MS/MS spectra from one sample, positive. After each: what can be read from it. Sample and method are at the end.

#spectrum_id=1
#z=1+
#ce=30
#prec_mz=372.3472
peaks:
x=88.1120 y=9 [C5H14N+]
x=169.8333 y=5
x=283.2630 y=100 [C18H35O2+ (loss of C4H11NO)]
x=357.3344 y=6
x=372.3468 y=31 [precursor]
Result: Ion formula C22H46NO3+; adduct and structure open. Estimated probability 0.93. Retention 182 s.

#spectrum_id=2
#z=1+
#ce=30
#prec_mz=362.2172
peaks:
x=55.0540 y=33 [C4H7+]
x=58.0466 y=40
x=97.0649 y=56 [C6H9O+]
x=99.0435 y=100 [C5H7O2+]
x=101.0598 y=32 [C5H9O2+]
x=109.0647 y=44 [C7H9O+]
x=111.0803 y=43 [C7H11O+]
x=113.0597 y=49 [C6H9O2+]
x=115.0752 y=44 [C6H11O2+]
x=182.8020 y=29
Result: Ion formula C17H32NO7+; adduct and structure open. Estimated probability 0.97. Retention 181 s.

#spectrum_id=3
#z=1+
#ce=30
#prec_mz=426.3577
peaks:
x=60.0807 y=12 [C3H10N+]
x=72.0134 y=4
x=85.0282 y=100 [C4H5O2+]
x=86.0315 y=17
x=88.1121 y=4 [C5H14N+]
x=99.0815 y=3
x=144.1023 y=4 [C7H14NO2+]
x=163.8269 y=3
x=367.2769 y=4
x=368.2881 y=8
x=396.3917 y=3
x=426.3557 y=7 [precursor]
Result: Ion formula C25H48NO4+; adduct and structure open. Estimated probability 1.00. Retention 180 s.

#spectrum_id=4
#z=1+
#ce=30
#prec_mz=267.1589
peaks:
x=95.0858 y=88 [C7H11+]
x=109.0653 y=84 [C7H9O+]
x=123.0805 y=73 [C8H11O+]
x=130.8714 y=69
x=161.0085 y=77
x=169.0859 y=100 [C9H13O3+ (loss of C6H10O)]
Result: Ion formula C15H23O4+; adduct and structure open. Estimated probability 0.99. Retention 177 s.

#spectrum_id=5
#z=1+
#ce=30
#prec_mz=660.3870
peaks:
x=89.0592 y=3
x=102.1274 y=3
x=184.0732 y=100 [C5H15NO4P+]
x=186.0159 y=3
x=340.1059 y=3
x=482.7199 y=2
x=547.3099 y=2
x=589.1945 y=3
Result: Ion formula C33H59NO10P+; adduct and structure open. Estimated probability 0.97. Retention 183 s.

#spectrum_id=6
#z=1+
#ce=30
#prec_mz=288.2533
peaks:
x=60.0444 y=25 [C2H6NO+]
x=88.0756 y=46 [C4H10NO+]
x=97.0649 y=16 [C6H9O+]
x=101.0596 y=14 [C5H9O2+]
x=106.0861 y=100 [C4H12NO2+]
x=227.2577 y=16
x=270.2800 y=53
x=288.2533 y=24 [precursor]
Result: Ion formula C16H34NO3+; adduct and structure open. Estimated probability 1.00. Retention 183 s.
Structure candidates, most likely first: Lauryl diethanolamide, CCCCCCCCCCCC(=O)N(CCO)CCO as [M+H]+ 0.26 | CCCCCCCCCCCC(=O)OCC=CCO as [M+NH4]+ (in silico) 0.06 | oxolan-3-yl dodecanoate, CCCCCCCCCCCC(=O)OC1CCOC1 as [M+NH4]+ 0.03 | other 0.65

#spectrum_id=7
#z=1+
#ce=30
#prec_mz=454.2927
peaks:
x=57.0698 y=4
x=71.0856 y=5 [C5H11+]
x=95.0855 y=4
x=200.9116 y=3
x=257.2499 y=6
x=313.2735 y=100 [C19H37O3+]
x=391.3631 y=4
Result: [M+H]+ of LPE 16:0, C21H44NO7P (rule-based lipid annotation). Retention 183 s.

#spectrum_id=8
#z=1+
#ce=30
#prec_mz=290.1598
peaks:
x=53.9493 y=20
x=101.0599 y=32 [C5H9O2+]
x=127.0755 y=51 [C7H11O2+]
x=149.1321 y=19 [C11H17+]
x=169.0852 y=100 [C9H13O3+]
x=206.1318 y=18
x=227.1299 y=42
Result: Ion formula C13H24NO6+; adduct and structure open. Estimated probability 0.95. Retention 183 s.

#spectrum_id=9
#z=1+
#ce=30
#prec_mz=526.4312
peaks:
x=66.0748 y=10
x=71.0857 y=22 [C5H11+]
x=76.0561 y=10
x=85.1010 y=20 [C6H13+]
x=88.1036 y=9
x=88.1115 y=13
x=89.0594 y=90
x=102.0913 y=22
x=117.0300 y=8
x=123.0805 y=11 [C8H11O+]
x=123.1169 y=14 [C9H15+]
x=133.0854 y=100
x=177.1123 y=21
x=202.1077 y=19 [C9H16NO4+]
x=214.2374 y=9
x=327.2016 y=27 [C14H31O8+]
x=483.2488 y=24
Result: Ion formula C27H60NO8+; adduct and structure open. Likely class: Organooxygen compounds. Estimated probability 0.99. Retention 180 s.

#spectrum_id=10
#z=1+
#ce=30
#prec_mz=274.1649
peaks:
x=111.0807 y=49 [C7H11O+]
x=113.0598 y=63 [C6H9O2+]
x=193.1227 y=92 [C12H17O2+ (loss of CH7NO3)]
x=211.1333 y=39 [C12H19O3+ (loss of CH5NO2)]
x=221.1181 y=47
x=224.9959 y=31
x=239.1282 y=100 [C13H19O4+ (loss of H2O + NH3)]
x=257.1382 y=57 [C13H21O5+ (loss of NH3)]
Result: Ion C13H24NO5+, likely [M+NH4]+ of C13H20O5; structure open. Estimated probability 0.94. Retention 184 s.
Structure candidates for C13H20O5 [M+NH4]+, most likely first: CC1CC(C)(C2OC(=O)C(C)C(O)C2C)OC1=O 0.19 | CC(=O)C1(C)CC2(O)CC(C)(C(C)=O)OC2(C)O1 0.08 | other 0.73

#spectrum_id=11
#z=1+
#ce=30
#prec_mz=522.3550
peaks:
x=86.0962 y=2
x=104.1066 y=1
x=184.0731 y=100 [C5H15NO4P+]
x=185.0769 y=1
x=504.3433 y=1
Result: Ion formula C26H53NO7P+; adduct and structure open. Likely class: Glycerophospholipids. Estimated probability 1.00. Retention 176 s.

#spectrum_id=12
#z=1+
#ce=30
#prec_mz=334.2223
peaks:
x=57.0337 y=29 [C3H5O+]
x=59.0496 y=20 [C3H7O+]
x=69.0695 y=26 [C5H9+]
x=95.0857 y=34 [C7H11+]
x=97.0645 y=100 [C6H9O+]
x=101.0598 y=48 [C5H9O2+]
x=111.0806 y=30 [C7H11O+]
x=113.0595 y=59 [C6H9O2+]
x=115.9176 y=25
x=125.1485 y=21
x=131.0698 y=44 [C6H11O3+]
Result: Ion formula C16H32NO6+; adduct and structure open. Estimated probability 0.95. Retention 180 s.

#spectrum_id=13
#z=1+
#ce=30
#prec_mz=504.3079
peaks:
x=62.0599 y=25 [C2H8NO+]
x=88.1120 y=33 [C5H14N+]
x=90.8836 y=14
x=99.0439 y=15 [C5H7O2+]
x=186.1432 y=15
x=234.1371 y=14
x=294.1837 y=17
x=363.2901 y=100
x=461.1979 y=19
Result: LPE 20:3, C25H46NO7P, [M+H]+; lysophosphatidylethanolamine by its class-specific fragments. Double-bond position and branching are not determined. Retention 182 s.

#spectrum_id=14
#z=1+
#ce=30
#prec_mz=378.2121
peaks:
x=57.0335 y=33 [C3H5O+]
x=59.0493 y=51 [C3H7O+]
x=67.0539 y=37 [C5H7+]
x=75.9750 y=36
x=85.0651 y=39 [C5H9O+]
x=87.0439 y=39 [C4H7O2+]
x=89.0169 y=32
x=97.0647 y=100 [C6H9O+]
x=99.0437 y=84 [C5H7O2+]
x=101.0596 y=59 [C5H9O2+]
x=111.0805 y=49 [C7H11O+]
x=123.0804 y=52 [C8H11O+]
Result: Ion C17H32NO8+, likely [M+NH4]+ of C17H28O8; structure open. Estimated probability 0.84. Retention 179 s.
Structure candidates for C17H28O8 [M+NH4]+, most likely first: C(OCC(COCC1CO1)(COCC1CO1)COCC1CO1)C1CO1 0.27 | CCC(=O)OCC(COC(=O)CC)(COC(=O)CC)COC(=O)CC 0.05 | other 0.68

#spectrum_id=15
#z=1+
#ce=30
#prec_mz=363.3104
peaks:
x=71.0853 y=96 [C5H11+]
x=85.1010 y=100 [C6H13+]
x=99.0440 y=71 [C5H7O2+]
x=173.0843 y=59
Result: Ion formula C20H43O5+; adduct and structure open. Estimated probability 0.91. Retention 179 s.
Structure candidates for C20H42O5 [M+H]+, most likely first: 3,6,9,12-Tetraoxatetracosan-1-ol, CCCCCCCCCCCCOCCOCCOCCOCCO 0.28 | 2-[2-[2-(2-octoxypropoxy)propoxy]propoxy]propan-1-ol, CCCCCCCCOC(C)COC(C)COC(C)COC(C)CO 0.07 | 2-methoxy-5-(6-methyltridecan-6-yloxy)pentane-1,3,4-triol, CCCCCCCC(C)(CCCCC)OCC(O)C(O)C(CO)OC 0.03 | other 0.62

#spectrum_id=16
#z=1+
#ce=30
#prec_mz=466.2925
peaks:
x=57.0698 y=1
x=62.0599 y=11 [C2H8NO+]
x=69.0695 y=2
x=83.0855 y=2
x=95.0853 y=2
x=97.0643 y=2
x=109.1006 y=2
x=121.1008 y=2
x=123.1172 y=2
x=142.0256 y=2
x=155.0103 y=4 [C3H8O5P+]
x=196.1783 y=1
x=216.0631 y=4
x=251.2377 y=2
x=294.2791 y=9 [C19H36NO+]
x=325.2229 y=3
x=325.2735 y=100 [C20H37O3+]
x=325.3232 y=3
x=326.2770 y=5
x=356.2906 y=1
Result: [M+H]+ of LPE 17:1, C22H44NO7P (rule-based lipid annotation). Retention 179 s.

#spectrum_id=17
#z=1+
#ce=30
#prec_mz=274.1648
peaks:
x=63.0446 y=43 [C2H7O2+]
x=68.0109 y=48
x=101.0595 y=63 [C5H9O2+]
x=113.0597 y=87 [C6H9O2+]
x=193.1227 y=92 [C12H17O2+ (loss of CH7NO3)]
x=221.1166 y=100 [C13H17O3+ (loss of 2 H2O + NH3)]
x=239.1279 y=65 [C13H19O4+ (loss of H2O + NH3)]
x=251.1779 y=45
x=257.1378 y=84 [C13H21O5+ (loss of NH3)]
Result: Ion C13H24NO5+, likely [M+NH4]+ of C13H20O5; structure open. Estimated probability 0.92. Retention 178 s.

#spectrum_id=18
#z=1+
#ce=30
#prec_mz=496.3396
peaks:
x=60.0807 y=1
x=86.0962 y=5 [C5H12N+]
x=88.1118 y=2
x=89.0595 y=3
x=104.1068 y=65 [C5H14NO+]
x=124.9995 y=1
x=133.0858 y=3
x=184.0732 y=100 [C5H15NO4P+]
x=185.0766 y=1
x=258.1098 y=2
x=283.1758 y=1
x=313.2735 y=3
x=419.2563 y=1
x=478.3287 y=10 [C24H49NO6P+ (loss of H2O)]
x=496.3394 y=24 [precursor]
Result: Fragments are those of a lysophosphatidylcholine. Mass fits LPC 16:0, C24H50NO7P, as [M+H]+. Branching and the place of the chain on the backbone are not determined. Retention 181 s.

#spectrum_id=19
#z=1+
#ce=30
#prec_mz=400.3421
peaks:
x=85.0284 y=79 [C4H5O2+]
x=88.1119 y=100 [C5H14N+]
x=102.1279 y=31 [C6H16N+]
x=114.9041 y=28
x=220.8286 y=27
x=400.3424 y=56 [precursor]
Result: Ion formula C23H46NO4+; adduct and structure open. Likely class: Fatty Acyls. Estimated probability 0.94. Retention 183 s.

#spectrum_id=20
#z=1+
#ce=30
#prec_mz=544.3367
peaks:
x=84.0677 y=7
x=86.0964 y=23 [C5H12N+]
x=88.1120 y=12 [C5H14N+]
x=109.1002 y=8 [C8H13+]
x=123.0804 y=8 [C8H11O+]
x=146.9819 y=100 [C2H5NaO4P+]
x=339.2901 y=53
x=485.2625 y=71 [C23H43NaO7P+ (loss of C3H9N)]
x=544.3418 y=22 [precursor]
Result: Ion C26H52NNaO7P+, likely [M+Na]+ of C26H52NO7P; structure open. Estimated probability 0.97. Retention 180 s.

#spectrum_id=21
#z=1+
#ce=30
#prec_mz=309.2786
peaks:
x=69.0699 y=50 [C5H9+]
x=71.0855 y=30 [C5H11+]
x=83.0851 y=34 [C6H11+]
x=95.0854 y=39 [C7H11+]
x=109.1011 y=91 [C8H13+]
x=111.1163 y=29 [C8H15+]
x=123.0804 y=38 [C8H11O+]
x=123.1167 y=100 [C9H15+]
x=135.1166 y=33 [C10H15+]
x=137.1323 y=60 [C10H17+]
x=149.1321 y=60 [C11H17+]
x=197.1906 y=71 [C13H25O+]
x=271.1871 y=30
x=309.2780 y=80 [precursor]
Result: Ion formula C20H37O2+; adduct and structure open. Estimated probability 1.00. Retention 176 s.

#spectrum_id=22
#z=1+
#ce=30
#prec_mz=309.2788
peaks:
x=83.0853 y=40 [C6H11+]
x=95.0851 y=74 [C7H11+]
x=97.1011 y=54 [C7H13+]
x=109.1016 y=64 [C8H13+]
x=123.0796 y=51 [C8H11O+]
x=123.1172 y=71 [C9H15+]
x=135.1161 y=39 [C10H15+]
x=137.1334 y=51
x=149.1327 y=52 [C11H17+]
x=196.1677 y=38
x=197.1901 y=95 [C13H25O+]
x=221.1884 y=43
x=288.0275 y=42
x=309.2778 y=100 [precursor]
Result: Ion formula C20H37O2+; adduct and structure open. Estimated probability 1.00. Retention 182 s.

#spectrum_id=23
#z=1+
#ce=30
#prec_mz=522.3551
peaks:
x=88.1124 y=4
x=104.1066 y=4 [C5H14NO+]
x=123.1166 y=6 [C9H15+]
x=184.0731 y=100 [C5H15NO4P+]
x=185.0765 y=40
x=186.0784 y=23
x=202.9870 y=4
x=254.1118 y=4
x=262.1863 y=4
x=474.0676 y=4
Result: [M+H]+ of LPC 18:1, C26H52NO7P (rule-based lipid annotation). Retention 180 s.

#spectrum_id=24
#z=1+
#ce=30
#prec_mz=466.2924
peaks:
x=88.1118 y=12 [C5H14N+]
x=113.0597 y=10 [C6H9O2+]
x=177.7864 y=8
x=294.2787 y=9 [C19H36NO+]
x=325.2737 y=100 [C20H37O3+]
Result: Level 3: LPE 17:1 | C22H44NO7P | [M+H]+. Retention 185 s.

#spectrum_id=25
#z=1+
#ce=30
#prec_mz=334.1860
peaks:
x=55.0542 y=12 [C4H7+]
x=57.0334 y=16 [C3H5O+]
x=59.0491 y=17 [C3H7O+]
x=69.0697 y=22 [C5H9+]
x=81.0697 y=14 [C6H9+]
x=95.0852 y=25 [C7H11+]
x=97.0646 y=100 [C6H9O+]
x=99.0438 y=35 [C5H7O2+]
x=101.0595 y=56 [C5H9O2+]
x=109.0646 y=27 [C7H9O+]
x=109.1009 y=10 [C8H13+]
x=111.0438 y=15 [C6H7O2+]
x=111.0802 y=30 [C7H11O+]
x=113.0595 y=64 [C6H9O2+]
x=115.0751 y=39 [C6H11O2+]
x=123.0804 y=27 [C8H11O+]
x=123.1165 y=18 [C9H15+]
x=125.0593 y=12 [C7H9O2+]
x=131.0701 y=33 [C6H11O3+]
x=137.0959 y=14 [C9H13O+]
x=149.0597 y=19 [C9H9O2+]
x=169.0859 y=30 [C9H13O3+]
Result: Ion formula C15H28NO7+; adduct and structure open. Estimated probability 0.98. Retention 184 s.

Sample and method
Sample origin: Caenorhabditis elegans
Instrument: Thermo Orbitrap ID-X Tribrid
Time: day 1 adult
Material: whole worms (day 1 adults)
Genotype: wild type
Medium: NGM plates with OP50, 51 mM NaCl
Method: positive mode lipidomics, C18
Run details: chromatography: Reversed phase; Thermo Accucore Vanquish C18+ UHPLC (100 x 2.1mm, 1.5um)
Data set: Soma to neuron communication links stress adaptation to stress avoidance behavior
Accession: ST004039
